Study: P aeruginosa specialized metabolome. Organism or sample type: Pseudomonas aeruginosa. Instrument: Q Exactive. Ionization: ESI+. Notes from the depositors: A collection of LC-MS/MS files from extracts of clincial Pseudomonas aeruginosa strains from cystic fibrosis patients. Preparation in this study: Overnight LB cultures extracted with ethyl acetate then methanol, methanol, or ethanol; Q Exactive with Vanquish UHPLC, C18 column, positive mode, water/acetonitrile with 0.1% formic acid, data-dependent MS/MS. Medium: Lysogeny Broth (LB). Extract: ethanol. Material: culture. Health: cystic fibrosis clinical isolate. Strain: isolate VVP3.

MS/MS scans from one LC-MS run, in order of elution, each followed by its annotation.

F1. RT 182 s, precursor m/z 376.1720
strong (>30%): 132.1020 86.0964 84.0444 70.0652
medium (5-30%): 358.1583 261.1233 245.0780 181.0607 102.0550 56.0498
Fragments: 181.0607 C8H9N2O3+, 132.1020 C6H14NO2+, 86.0964 C5H12N+, 84.0444 C4H6NO+, 70.0652 C4H8N+, 56.0498 C3H6N+. Ion formula C15H26N3O8+; adduct and structure open. Class: Polypeptides. (p = 1.00)

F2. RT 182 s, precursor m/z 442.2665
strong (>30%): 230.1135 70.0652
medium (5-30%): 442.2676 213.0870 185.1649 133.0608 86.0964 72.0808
C20H36N5O6+; most likely C20H35N5O6 as [M+H]+. No structure assigned. (p = 1.00).
Ranked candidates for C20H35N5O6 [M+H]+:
  0.07 CC(C)CC(N)C(=O)NC(C(=O)N1CCCC1C(=O)NC(CC(N)=O)C(=O)O)C(C)C (in silico)
  0.04 CCC(C)C(N)C(=O)NC(C(=O)N1CCCC1C(=O)NC(CC(N)=O)C(=O)O)C(C)C (in silico)
  0.89 something else

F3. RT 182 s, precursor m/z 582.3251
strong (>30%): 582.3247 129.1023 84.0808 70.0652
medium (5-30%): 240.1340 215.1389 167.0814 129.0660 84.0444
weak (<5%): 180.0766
Fragment formulas: 240.1340 C11H18N3O3+, 215.1389 C10H19N2O3+, 129.1023 C6H13N2O+, 84.0808 C5H10N+, 84.0444 C4H6NO+, 70.0652 C4H8N+. Ion formula C26H44N7O8+; adduct and structure open. Class: Polypeptides. (p = 0.93)

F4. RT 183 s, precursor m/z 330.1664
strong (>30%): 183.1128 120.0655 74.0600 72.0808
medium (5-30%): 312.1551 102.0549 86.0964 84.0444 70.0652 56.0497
Ion formula C14H24N3O6+; adduct and structure open. (p = 1.00)

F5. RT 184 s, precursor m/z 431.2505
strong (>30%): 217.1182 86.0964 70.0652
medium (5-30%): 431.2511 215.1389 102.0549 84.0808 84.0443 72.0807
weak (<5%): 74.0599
Assigned ions: 217.1182 C9H17N2O4+, 86.0964 C5H12N+, 72.0807 C4H10N+, 70.0652 C4H8N+. C19H35N4O7+; most likely C19H34N4O7 as [M+H]+. No structure assigned. Class: Polypeptides. (p = 0.96).
Ranked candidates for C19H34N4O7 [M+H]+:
  0.20 CCC(C)C(N)C(=O)NC(C(=O)N1CCCC1C(=O)NC(C(=O)O)C(C)O)C(C)O (in silico)
  0.80 something else

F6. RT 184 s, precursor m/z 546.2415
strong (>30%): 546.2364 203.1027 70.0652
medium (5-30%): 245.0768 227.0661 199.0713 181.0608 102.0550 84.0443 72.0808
Fragments: 245.0768 C9H13N2O6+, 227.0661 C9H11N2O5+, 203.1027 C8H15N2O4+, 199.0713 C8H11N2O4+, 72.0808 C4H10N+, 70.0652 C4H8N+. C22H36N5O11+; most likely C22H35N5O11 as [M+H]+. No structure assigned. (p = 0.99).
Ranked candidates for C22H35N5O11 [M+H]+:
  0.13 CC(C)C(NC(=O)C(CCC(=O)O)NC(=O)C(N)CC(=O)O)C(=O)N1CCCC1C(=O)NC(CO)C(=O)O (in silico)
  0.87 something else

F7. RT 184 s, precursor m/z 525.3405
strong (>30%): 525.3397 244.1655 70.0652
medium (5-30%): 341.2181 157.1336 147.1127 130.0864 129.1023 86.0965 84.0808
Fragment formulas: 244.1655 C11H22N3O3+, 70.0652 C4H8N+. C25H45N6O6+; most likely C25H44N6O6 as [M+H]+. No structure assigned. Class: Polypeptides. (p = 1.00).
Ranked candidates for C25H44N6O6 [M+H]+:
  0.15 CCC(C)C(NC(=O)C(C)N)C(=O)N1CCCC1C(=O)N1CCCC1C(=O)NC(CCCCN)C(=O)O (in silico)
  0.09 CC(C)CC(NC(=O)C(C)N)C(=O)N1CCCC1C(=O)N1CCCC1C(=O)NC(CCCCN)C(=O)O (in silico)
  0.76 something else

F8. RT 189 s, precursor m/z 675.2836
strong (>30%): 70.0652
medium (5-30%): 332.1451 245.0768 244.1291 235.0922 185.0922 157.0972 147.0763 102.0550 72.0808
Fragment formulas: 332.1451 C13H22N3O7+, 70.0652 C4H8N+. Ion formula C27H43N6O14+; adduct and structure open. (p = 0.92)

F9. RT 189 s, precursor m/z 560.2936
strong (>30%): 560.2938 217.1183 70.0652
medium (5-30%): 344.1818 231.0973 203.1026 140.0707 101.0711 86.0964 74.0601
C24H42N5O10+; most likely C24H41N5O10 as [M+H]+. No structure assigned. (p = 1.00).
Ranked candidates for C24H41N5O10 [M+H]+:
  0.20 CCC(C)C(NC(=O)C(CCC(=O)O)NC(=O)C(N)C(C)O)C(=O)N1CCCC1C(=O)NC(C(=O)O)C(C)O (in silico)
  0.80 something else

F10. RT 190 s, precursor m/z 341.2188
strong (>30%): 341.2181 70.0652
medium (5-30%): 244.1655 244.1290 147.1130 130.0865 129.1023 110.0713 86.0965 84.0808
C16H29N4O4+; most likely C16H28N4O4 as [M+H]+. No structure assigned. (p = 0.97)

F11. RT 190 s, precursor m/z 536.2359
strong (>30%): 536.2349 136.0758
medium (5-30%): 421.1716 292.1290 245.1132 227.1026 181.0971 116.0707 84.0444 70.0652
Fragment formulas: 421.1716 C19H25N4O7+, 227.1026 C10H15N2O4+, 181.0971 C9H13N2O2+, 136.0758 C8H10NO+, 116.0707 C5H10NO2+, 84.0444 C4H6NO+. C24H34N5O9+; most likely C24H33N5O9 as [M+H]+. No structure assigned. (p = 0.96).
Ranked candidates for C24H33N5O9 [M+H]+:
  0.23 NC(=O)CCC(NC(=O)C(N)Cc1ccc(O)cc1)C(=O)NC(CCC(=O)O)C(=O)N1CCCC1C(=O)O (in silico)
  0.77 something else

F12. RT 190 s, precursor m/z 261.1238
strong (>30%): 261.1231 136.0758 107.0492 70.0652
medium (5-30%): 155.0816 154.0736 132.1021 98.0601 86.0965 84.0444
Tentative: cyclo(tyrosyl-prolyl) (C14H16N2O3, [M+H]+), O=C1C(Cc2ccc(O)cc2)N=C(O)C2CCCN12, or a close isomer. Class: Organic acids and derivatives / Carboxylic acids and derivatives.
